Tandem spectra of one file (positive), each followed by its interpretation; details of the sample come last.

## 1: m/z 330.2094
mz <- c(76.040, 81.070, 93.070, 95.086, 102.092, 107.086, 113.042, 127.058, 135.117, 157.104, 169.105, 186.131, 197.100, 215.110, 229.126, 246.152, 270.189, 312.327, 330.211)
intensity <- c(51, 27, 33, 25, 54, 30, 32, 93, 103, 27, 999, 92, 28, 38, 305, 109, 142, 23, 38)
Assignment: C17H32NO3S+; most likely C17H31NO3S as [M+H]+. No structure assigned. RT 625 s.
Peaks:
- 76.040 C2H6NO2+
- 102.092 C5H12NO+
- 127.058 C7H11S+
- 135.117 C10H15+
- 169.105 C10H17S+
- 186.131 C10H20NS+
- 229.126 C12H21O2S+
- 246.152 C12H24NO2S+ loss of C5H8O
- 270.189 C15H28NOS+ loss of C2H4O2
- 330.211 C17H32NO3S+ precursor

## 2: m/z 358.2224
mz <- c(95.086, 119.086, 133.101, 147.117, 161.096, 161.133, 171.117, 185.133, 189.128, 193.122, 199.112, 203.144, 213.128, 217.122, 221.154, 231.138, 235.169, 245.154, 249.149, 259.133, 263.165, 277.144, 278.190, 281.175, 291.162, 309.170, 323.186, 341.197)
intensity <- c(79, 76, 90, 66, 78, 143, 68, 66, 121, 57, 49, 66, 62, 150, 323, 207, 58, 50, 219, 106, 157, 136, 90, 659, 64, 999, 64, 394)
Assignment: C18H32NO6+; most likely C18H28O6 as [M+NH4]+. No structure assigned. RT 613 s.
Peaks:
- 95.086 C7H11+
- 119.086 C9H11+
- 133.101 C10H13+
- 147.117 C11H15+
- 161.096 C11H13O+
- 161.133 C12H17+
- 171.117 C13H15+
- 185.133 C14H17+
- 189.128 C13H17O+
- 213.128 C15H17O+
- 221.154 C14H21O2+
- 231.138 C15H19O2+
- 235.169 C15H23O2+
- 245.154 C16H21O2+
- 249.149 C15H21O3+
- 259.133 C16H19O3+ loss of C2H13NO3
- 263.165 C16H23O3+ loss of C2H9NO3
- 277.144 C16H21O4+ loss of C2H11NO2
- 281.175 C16H25O4+ loss of C2H7NO2
- 309.170 C17H25O5+ loss of CH7NO
- 323.186 C18H27O5+ loss of H2O + NH3
- 341.197 C18H29O6+ loss of NH3

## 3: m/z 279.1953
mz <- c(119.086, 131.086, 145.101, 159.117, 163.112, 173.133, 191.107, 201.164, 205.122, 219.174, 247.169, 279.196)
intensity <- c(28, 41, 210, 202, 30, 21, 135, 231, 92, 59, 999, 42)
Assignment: Composition C17H27O3+; not identified further. RT 620 s.
Peaks:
- 131.086 C10H11+
- 145.101 C11H13+
- 159.117 C12H15+
- 191.107 C12H15O2+ loss of C5H12O
- 201.164 C15H21+ loss of C2H6O3
- 205.122 C13H17O2+ loss of C4H10O
- 219.174 C15H23O+ loss of C2H4O2
- 247.169 C16H23O2+ loss of CH4O
- 279.196 C17H27O3+ precursor

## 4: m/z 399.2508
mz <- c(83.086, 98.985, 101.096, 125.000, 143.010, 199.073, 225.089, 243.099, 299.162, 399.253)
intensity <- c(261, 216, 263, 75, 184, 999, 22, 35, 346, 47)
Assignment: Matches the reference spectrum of Tri(butoxyethyl)phosphate. Formula C18H39O7P, ion [M+H]+, structure CCCCOCCOP(=O)(OCCOCCCC)OCCOCCCC. Stereochemistry is not determined. RT 624 s.
Peaks:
- 83.086 C6H11+
- 98.985 H4O4P+
- 101.096 C6H13O+ from *CCOCCCC
- 125.000 C2H6O4P+
- 143.010 C2H8O5P+
- 199.073 C6H16O5P+
- 225.089 C8H18O5P+
- 243.099 C8H20O6P+
- 299.162 C12H28O6P+ from *OP(=O)(OCCOCCCC)OCCOCCCC
- 399.253 C18H40O7P+ precursor

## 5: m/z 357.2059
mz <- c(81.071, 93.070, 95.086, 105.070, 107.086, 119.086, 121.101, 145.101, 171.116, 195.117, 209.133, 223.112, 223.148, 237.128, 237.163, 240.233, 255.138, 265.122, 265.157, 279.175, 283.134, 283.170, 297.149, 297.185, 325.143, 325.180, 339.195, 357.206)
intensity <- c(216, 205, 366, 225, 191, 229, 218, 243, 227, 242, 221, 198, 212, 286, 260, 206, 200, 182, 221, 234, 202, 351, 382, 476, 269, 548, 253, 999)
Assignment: Composition C22H29O4+; not identified further. RT 626 s.
Peaks:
- 81.071 C6H9+
- 93.070 C7H9+
- 95.086 C7H11+
- 105.070 C8H9+
- 107.086 C8H11+
- 119.086 C9H11+
- 121.101 C9H13+
- 145.101 C11H13+
- 195.117 C15H15+
- 209.133 C16H17+
- 223.112 C16H15O+
- 223.148 C17H19+
- 237.128 C17H17O+
- 255.138 C17H19O2+
- 279.175 C20H23O+ loss of C2H6O3
- 283.134 C18H19O3+ loss of C4H10O
- 283.170 C19H23O2+ loss of C3H6O2
- 297.149 C19H21O3+ loss of C3H8O
- 297.185 C20H25O2+ loss of C2H4O2
- 325.180 C21H25O3+ loss of CH4O
- 339.195 C22H27O3+ loss of H2O
- 357.206 C22H29O4+ precursor

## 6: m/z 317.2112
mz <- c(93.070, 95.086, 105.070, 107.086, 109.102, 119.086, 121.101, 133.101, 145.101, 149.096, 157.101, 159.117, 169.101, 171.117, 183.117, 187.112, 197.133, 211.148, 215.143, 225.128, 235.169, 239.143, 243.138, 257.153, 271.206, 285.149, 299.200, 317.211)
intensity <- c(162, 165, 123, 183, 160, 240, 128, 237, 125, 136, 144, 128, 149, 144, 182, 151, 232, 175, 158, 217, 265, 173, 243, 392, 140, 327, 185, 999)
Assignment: Composition C20H29O3+; not identified further. RT 613 s.
Peaks:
- 93.070 C7H9+
- 95.086 C7H11+
- 105.070 C8H9+
- 107.086 C8H11+
- 109.102 C8H13+
- 119.086 C9H11+
- 121.101 C9H13+
- 133.101 C10H13+
- 145.101 C11H13+
- 149.096 C10H13O+
- 157.101 C12H13+
- 159.117 C12H15+
- 169.101 C13H13+
- 171.117 C13H15+
- 183.117 C14H15+
- 187.112 C13H15O+
- 197.133 C15H17+
- 211.148 C16H19+
- 215.143 C15H19O+
- 235.169 C15H23O2+ loss of C5H6O
- 239.143 C17H19O+ loss of C3H10O2
- 243.138 C16H19O2+ loss of C4H10O
- 257.153 C17H21O2+ loss of C3H8O
- 271.206 C19H27O+ loss of CH2O2
- 299.200 C20H27O2+ loss of H2O
- 317.211 C20H29O3+ precursor

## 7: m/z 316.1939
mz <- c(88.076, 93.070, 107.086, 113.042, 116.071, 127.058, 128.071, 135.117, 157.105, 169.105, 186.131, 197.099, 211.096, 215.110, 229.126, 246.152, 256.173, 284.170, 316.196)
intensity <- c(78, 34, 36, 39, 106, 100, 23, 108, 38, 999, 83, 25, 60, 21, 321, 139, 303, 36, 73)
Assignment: C16H30NO3S+; most likely C16H29NO3S as [M+H]+. No structure assigned. RT 617 s.
Peaks:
- 88.076 C4H10NO+
- 116.071 C5H10NO2+
- 127.058 C7H11S+
- 135.117 C10H15+
- 169.105 C10H17S+
- 186.131 C10H20NS+
- 229.126 C12H21O2S+ loss of C4H9NO
- 246.152 C12H24NO2S+ loss of C4H6O
- 256.173 C14H26NOS+ loss of C2H4O2
- 316.196 C16H30NO3S+ precursor

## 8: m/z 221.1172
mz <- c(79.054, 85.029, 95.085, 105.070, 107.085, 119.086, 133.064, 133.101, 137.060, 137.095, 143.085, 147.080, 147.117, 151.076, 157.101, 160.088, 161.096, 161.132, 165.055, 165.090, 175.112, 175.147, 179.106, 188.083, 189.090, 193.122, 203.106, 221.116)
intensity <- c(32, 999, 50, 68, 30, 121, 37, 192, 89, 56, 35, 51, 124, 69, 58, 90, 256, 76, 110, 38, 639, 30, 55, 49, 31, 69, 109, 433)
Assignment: Composition C13H17O3+; not identified further. RT 616 s.
Peaks:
- 85.029 C4H5O2+
- 95.085 C7H11+
- 105.070 C8H9+
- 119.086 C9H11+
- 133.101 C10H13+ loss of C3H4O3
- 137.060 C8H9O2+ loss of C5H8O
- 147.117 C11H15+ loss of C2H2O3
- 151.076 C9H11O2+ loss of C4H6O
- 161.096 C11H13O+ loss of C2H4O2
- 165.055 C9H9O3+ loss of C4H8
- 175.112 C12H15O+ loss of CH2O2
- 221.116 C13H17O3+ precursor

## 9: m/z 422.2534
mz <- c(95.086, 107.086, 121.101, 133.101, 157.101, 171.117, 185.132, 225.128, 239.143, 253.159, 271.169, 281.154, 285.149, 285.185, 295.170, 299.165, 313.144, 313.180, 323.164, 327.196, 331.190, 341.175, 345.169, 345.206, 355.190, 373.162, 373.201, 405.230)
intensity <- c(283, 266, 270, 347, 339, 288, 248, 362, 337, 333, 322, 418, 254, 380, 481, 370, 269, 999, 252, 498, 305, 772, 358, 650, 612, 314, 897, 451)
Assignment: C23H36NO6+; most likely C23H32O6 as [M+NH4]+. No structure assigned. RT 617 s.
Peaks:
- 95.086 C7H11+
- 107.086 C8H11+
- 121.101 C9H13+
- 133.101 C10H13+
- 157.101 C12H13+
- 171.117 C13H15+
- 185.132 C14H17+
- 225.128 C16H17O+
- 271.169 C18H23O2+
- 285.185 C19H25O2+
- 295.170 C20H23O2+
- 313.180 C20H25O3+
- 323.164 C21H23O3+ loss of C2H13NO3
- 327.196 C21H27O3+ loss of C2H9NO3
- 331.190 C20H27O4+ loss of C3H9NO2
- 341.175 C21H25O4+ loss of C2H11NO2
- 345.206 C21H29O4+ loss of C2H7NO2
- 355.190 C22H27O4+ loss of CH9NO2
- 373.201 C22H29O5+ loss of CH7NO
- 405.230 C23H33O6+ loss of NH3

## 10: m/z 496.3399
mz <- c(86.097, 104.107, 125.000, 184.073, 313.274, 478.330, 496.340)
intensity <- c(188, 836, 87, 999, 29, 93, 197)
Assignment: Fragments are those of a lysophosphatidylcholine. Mass fits LPC 16:0, C24H50NO7P, as [M+H]+. RT 615 s.
Peaks:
- 86.097 C5H12N+
- 104.107 C5H14NO+
- 125.000 C2H6O4P+
- 184.073 C5H15NO4P+
- 478.330 C24H49NO6P+ loss of H2O
- 496.340 C24H51NO7P+ precursor

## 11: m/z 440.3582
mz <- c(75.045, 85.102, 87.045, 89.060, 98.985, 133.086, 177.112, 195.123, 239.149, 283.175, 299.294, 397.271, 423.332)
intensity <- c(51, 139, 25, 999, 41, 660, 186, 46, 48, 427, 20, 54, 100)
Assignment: C22H50NO7+; most likely C22H46O7 as [M+NH4]+. No structure assigned. Likely class: Organooxygen compounds. RT 619 s.
Ranked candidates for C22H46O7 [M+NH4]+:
- CCCCCCCCCCOCCOCCOCCOCCOCCOCCO, p=0.45
- CC(C)CCCCCCCOCCOCCOCCOCCOCCOCCO, p=0.06
- other, p=0.49
Peaks:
- 75.045 C3H7O2+
- 85.102 C6H13+
- 89.060 C4H9O2+
- 133.086 C6H13O3+
- 177.112 C8H17O4+
- 195.123 C8H19O5+
- 283.175 C12H27O7+
- 423.332 C22H47O7+ loss of NH3

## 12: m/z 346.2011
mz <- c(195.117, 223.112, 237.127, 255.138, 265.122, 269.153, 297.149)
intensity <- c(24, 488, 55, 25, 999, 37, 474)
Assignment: Ion formula probably C20H28NO4+. RT 619 s.
Peaks:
- 237.127 C17H17O+
- 265.122 C18H17O2+ loss of C2H11NO2
- 297.149 C19H21O3+ loss of CH7NO

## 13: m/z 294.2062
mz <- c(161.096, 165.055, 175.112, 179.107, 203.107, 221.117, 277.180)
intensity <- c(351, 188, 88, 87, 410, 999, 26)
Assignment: Composition C17H28NO3+; not identified further. Likely class: Benzene and substituted derivatives. RT 621 s.
Peaks:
- 161.096 C11H13O+
- 165.055 C9H9O3+
- 175.112 C12H15O+
- 179.107 C11H15O2+
- 221.117 C13H17O3+ loss of C4H11N

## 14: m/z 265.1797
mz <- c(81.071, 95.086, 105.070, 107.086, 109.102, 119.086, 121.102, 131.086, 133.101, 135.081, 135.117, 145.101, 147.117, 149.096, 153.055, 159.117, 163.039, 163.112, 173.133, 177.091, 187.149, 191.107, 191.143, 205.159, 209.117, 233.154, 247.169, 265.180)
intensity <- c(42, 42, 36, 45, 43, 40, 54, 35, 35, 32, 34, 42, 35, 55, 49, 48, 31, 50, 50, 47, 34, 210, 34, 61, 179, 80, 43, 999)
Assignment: Composition C16H25O3+; not identified further. RT 616 s.
Peaks:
- 81.071 C6H9+
- 95.086 C7H11+
- 105.070 C8H9+
- 107.086 C8H11+
- 109.102 C8H13+
- 119.086 C9H11+
- 121.102 C9H13+
- 131.086 C10H11+
- 133.101 C10H13+
- 135.081 C9H11O+
- 135.117 C10H15+
- 145.101 C11H13+
- 147.117 C11H15+
- 149.096 C10H13O+
- 153.055 C8H9O3+
- 159.117 C12H15+
- 163.112 C11H15O+
- 173.133 C13H17+ loss of C3H8O3
- 177.091 C11H13O2+ loss of C5H12O
- 187.149 C14H19+ loss of C2H6O3
- 191.107 C12H15O2+ loss of C4H10O
- 191.143 C13H19O+ loss of C3H6O2
- 205.159 C14H21O+ loss of C2H4O2
- 209.117 C12H17O3+ loss of C4H8
- 233.154 C15H21O2+ loss of CH4O
- 265.180 C16H25O3+ precursor

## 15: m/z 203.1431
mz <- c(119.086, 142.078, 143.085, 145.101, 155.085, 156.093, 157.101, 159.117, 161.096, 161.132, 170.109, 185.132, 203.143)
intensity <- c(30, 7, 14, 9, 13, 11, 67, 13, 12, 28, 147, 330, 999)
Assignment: Composition C14H19O+; not identified further. RT 622 s.
Peaks:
- 119.086 C9H11+ loss of C5H8O
- 143.085 C11H11+ loss of C3H8O
- 155.085 C12H11+ loss of C2H8O
- 157.101 C12H13+ loss of C2H6O
- 161.132 C12H17+ loss of C2H2O
- 170.109 C13H14+•
- 185.132 C14H17+ loss of H2O
- 203.143 C14H19O+ precursor

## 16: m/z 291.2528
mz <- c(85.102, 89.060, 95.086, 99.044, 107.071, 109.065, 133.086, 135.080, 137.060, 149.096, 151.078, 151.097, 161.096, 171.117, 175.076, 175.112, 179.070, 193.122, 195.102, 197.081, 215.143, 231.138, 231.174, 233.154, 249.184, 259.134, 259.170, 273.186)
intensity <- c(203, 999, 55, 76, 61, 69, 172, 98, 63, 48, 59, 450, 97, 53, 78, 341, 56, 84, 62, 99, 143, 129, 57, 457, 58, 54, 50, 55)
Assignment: C16H35O4+; most likely C16H34O4 as [M+H]+. No structure assigned. RT 620 s.
Ranked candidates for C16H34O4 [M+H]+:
- 2-[2-(2-decoxyethoxy)ethoxy]ethanol, CCCCCCCCCCOCCOCCOCCO, p=0.38
- other, p=0.62
Peaks:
- 85.102 C6H13+
- 95.086 C7H11+
- 99.044 C5H7O2+
- 107.071 C4H11O3+
- 109.065 C7H9O+
- 151.097 C6H15O4+

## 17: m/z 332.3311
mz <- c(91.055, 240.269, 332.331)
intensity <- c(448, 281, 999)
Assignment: Composition C23H42N+; not identified further. Likely class: Benzene and substituted derivatives. RT 627 s.
Peaks:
- 91.055 C7H7+
- 240.269 C16H34N+ loss of C7H8
- 332.331 C23H42N+ precursor

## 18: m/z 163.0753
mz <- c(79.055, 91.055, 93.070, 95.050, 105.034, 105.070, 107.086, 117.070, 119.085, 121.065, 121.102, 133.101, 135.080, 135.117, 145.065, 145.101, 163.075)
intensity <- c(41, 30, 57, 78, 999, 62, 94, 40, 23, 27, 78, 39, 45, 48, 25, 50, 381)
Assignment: Composition C10H11O2+; not identified further. RT 627 s.
Peaks:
- 79.055 C6H7+ loss of C4H4O2
- 93.070 C7H9+ loss of C3H2O2
- 95.050 C6H7O+ loss of C4H4O
- 105.034 C7H5O+ loss of C3H6O
- 105.070 C8H9+ loss of C2H2O2
- 107.086 C8H11+ loss of C2O2
- 135.080 C9H11O+ loss of CO
- 163.075 C10H11O2+ precursor

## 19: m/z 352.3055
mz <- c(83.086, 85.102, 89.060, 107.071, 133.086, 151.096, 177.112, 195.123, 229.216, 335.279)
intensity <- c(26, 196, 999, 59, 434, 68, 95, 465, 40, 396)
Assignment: C18H42NO5+; most likely C18H38O5 as [M+NH4]+. No structure assigned. RT 621 s.
Ranked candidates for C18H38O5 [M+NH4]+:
- 2-[2-[2-(2-decoxyethoxy)ethoxy]ethoxy]ethanol, CCCCCCCCCCOCCOCCOCCOCCO, p=0.37
- 2-[2-[2-[2-(8-methylnonoxy)ethoxy]ethoxy]ethoxy]ethanol, CC(C)CCCCCCCOCCOCCOCCOCCO, p=0.05
- other, p=0.58
Peaks:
- 85.102 C6H13+
- 107.071 C4H11O3+
- 151.096 C6H15O4+
- 195.123 C8H19O5+
- 335.279 C18H39O5+ loss of NH3

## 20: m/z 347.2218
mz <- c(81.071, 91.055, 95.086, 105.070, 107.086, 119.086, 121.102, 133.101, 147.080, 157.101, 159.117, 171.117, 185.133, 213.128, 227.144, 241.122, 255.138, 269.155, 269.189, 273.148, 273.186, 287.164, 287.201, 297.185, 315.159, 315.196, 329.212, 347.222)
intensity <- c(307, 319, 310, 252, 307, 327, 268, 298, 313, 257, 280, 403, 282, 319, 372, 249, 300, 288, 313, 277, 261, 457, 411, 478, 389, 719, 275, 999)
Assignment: Composition C21H31O4+; not identified further. RT 625 s.
Peaks:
- 81.071 C6H9+
- 91.055 C7H7+
- 95.086 C7H11+
- 105.070 C8H9+
- 107.086 C8H11+
- 119.086 C9H11+
- 121.102 C9H13+
- 133.101 C10H13+
- 147.080 C10H11O+
- 157.101 C12H13+
- 159.117 C12H15+
- 171.117 C13H15+
- 185.133 C14H17+
- 213.128 C15H17O+
- 227.144 C16H19O+
- 269.155 C18H21O2+ loss of C3H10O2
- 273.148 C17H21O3+ loss of C4H10O
- 273.186 C18H25O2+ loss of C3H6O2
- 287.164 C18H23O3+ loss of C3H8O
- 287.201 C19H27O2+ loss of C2H4O2
- 297.185 C20H25O2+ loss of CH6O2
- 315.196 C20H27O3+ loss of CH4O
- 329.212 C21H29O3+ loss of H2O
- 347.222 C21H31O4+ precursor

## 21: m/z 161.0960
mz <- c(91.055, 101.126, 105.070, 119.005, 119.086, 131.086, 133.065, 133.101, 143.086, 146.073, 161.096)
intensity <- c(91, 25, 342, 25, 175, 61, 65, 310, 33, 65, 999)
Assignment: Composition C11H13O+; not identified further. RT 622 s.
Peaks:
- 91.055 C7H7+ loss of C4H6O
- 105.070 C8H9+ loss of C3H4O
- 119.086 C9H11+ loss of C2H2O
- 131.086 C10H11+ loss of CH2O
- 133.065 C9H9O+ loss of C2H4
- 133.101 C10H13+ loss of CO
- 143.086 C11H11+ loss of H2O
- 146.073 C10H10O+•
- 161.096 C11H13O+ precursor

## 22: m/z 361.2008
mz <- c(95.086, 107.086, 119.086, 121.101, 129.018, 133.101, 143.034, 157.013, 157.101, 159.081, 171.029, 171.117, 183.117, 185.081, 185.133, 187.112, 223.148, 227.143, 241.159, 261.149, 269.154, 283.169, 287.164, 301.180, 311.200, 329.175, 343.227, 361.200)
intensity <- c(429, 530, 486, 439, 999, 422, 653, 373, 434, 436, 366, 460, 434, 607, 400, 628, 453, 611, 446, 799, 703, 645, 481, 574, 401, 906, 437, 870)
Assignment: Composition C21H29O5+; not identified further. RT 616 s.
Peaks:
- 95.086 C7H11+
- 107.086 C8H11+
- 119.086 C9H11+
- 121.101 C9H13+
- 129.018 C5H5O4+
- 133.101 C10H13+
- 143.034 C6H7O4+
- 157.013 C6H5O5+
- 157.101 C12H13+
- 159.081 C11H11O+
- 171.029 C7H7O5+
- 171.117 C13H15+
- 183.117 C14H15+
- 185.081 C9H13O4+
- 185.133 C14H17+
- 187.112 C13H15O+
- 227.143 C16H19O+
- 241.159 C17H21O+
- 261.149 C16H21O3+
- 269.154 C18H21O2+ loss of C3H8O3
- 283.169 C19H23O2+ loss of C2H6O3
- 287.164 C18H23O3+ loss of C3H6O2
- 301.180 C19H25O3+ loss of C2H4O2
- 329.175 C20H25O4+ loss of CH4O
- 361.200 C21H29O5+ precursor

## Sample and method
Source given for the study: environmental samples
MS platform: Q Exactive
Preparation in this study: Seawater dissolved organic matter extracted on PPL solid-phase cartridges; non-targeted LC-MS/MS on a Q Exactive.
Extract: PPL solid-phase extraction
Setting: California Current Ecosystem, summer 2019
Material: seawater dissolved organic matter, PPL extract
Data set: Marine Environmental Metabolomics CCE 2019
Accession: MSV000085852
